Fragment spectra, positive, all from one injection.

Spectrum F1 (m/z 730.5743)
121.1038	1
203.1790	2
247.2467	1
265.2550	2
269.2236	3
287.2376	4	C20H31O+
294.3173	1
307.3018	2
313.2673	1
337.2734	11	C21H37O3+
339.2899	84	C21H39O3+
361.2719	4	C23H37O3+
367.3157	1
392.2928	21
462.2960	3
589.5552	14	C39H73O3+
601.5195	34	C39H69O4+
619.5327	7
625.5192	31
636.5590	19
643.5311	19
660.5554	29
712.5491	1
730.5754	100	C41H81NO7P+ precursor
Annotation?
Likely formula C41H80NO7P ([M+H]+, ion C41H81NO7P+). Class: Glycerophospholipids. (p = 0.93). tR 7.6 min.

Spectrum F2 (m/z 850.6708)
184.0729	15	C5H15NO4P+
667.6124	1	C42H84O3P+
791.6101	1
827.6956	6
839.6984	17
847.9538	1
850.6674	100	C50H93NO7P+ precursor
Annotation?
ether phosphatidylcholine; PC O-42:5; C50H92NO7P; [M+H]+. tR 7.7 min.

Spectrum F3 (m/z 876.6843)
184.0729	16	C5H15NO4P+
185.0765	1
689.5878	1
813.5759	4
813.6818	2
814.6873	27
818.6588	1
850.6717	14	C50H93NO7P+ (loss of C2H2)
872.6528	19
873.8951	1
876.6815	100	C52H95NO7P+ precursor
What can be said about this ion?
[M+H]+ of PC O-44:6, C52H94NO7P (rule-based lipid annotation). tR 7.7 min.

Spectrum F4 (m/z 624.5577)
263.2378	2
325.2737	10	C20H37O3+
327.2911	17
337.2725	14	C21H37O3+
339.2891	13	C21H39O3+
589.5193	100	C38H69O4+ (loss of H2O + NH3)
606.6013	1
607.5272	3
624.5547	23	C38H74NO5+ precursor
Identity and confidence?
Likely formula C38H70O5 ([M+NH4]+, ion C38H74NO5+). Class: Glycerolipids. (p = 0.98). tR 7.8 min.

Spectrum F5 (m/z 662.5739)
263.2363	1
265.2558	2
271.2404	3
289.2547	6
313.2726	3
325.2742	6	C20H37O3+
327.2899	13	C20H39O3+
337.2739	16	C21H37O3+
339.2896	34	C21H39O3+
363.2901	16	C23H39O3+
365.3032	4	C23H41O3+
367.3171	1
389.3002	2
589.5198	100	C38H69O4+ (loss of C3H7NO)
606.6080	2
607.5292	3
624.5553	23	C38H74NO5+ (loss of C3H2)
626.5811	1
627.5333	80	C41H71O4+ (loss of H2O + NH3)
644.5978	3
645.5421	39	C41H73O5+ (loss of NH3)
662.5721	54	C41H76NO5+ precursor
Identity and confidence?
Composition C41H76NO5+; not identified further. Class: Glycerolipids. (p = 1.00). tR 7.8 min.

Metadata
Method: QTOF positive mode
Run type: pooled QC
Dataset: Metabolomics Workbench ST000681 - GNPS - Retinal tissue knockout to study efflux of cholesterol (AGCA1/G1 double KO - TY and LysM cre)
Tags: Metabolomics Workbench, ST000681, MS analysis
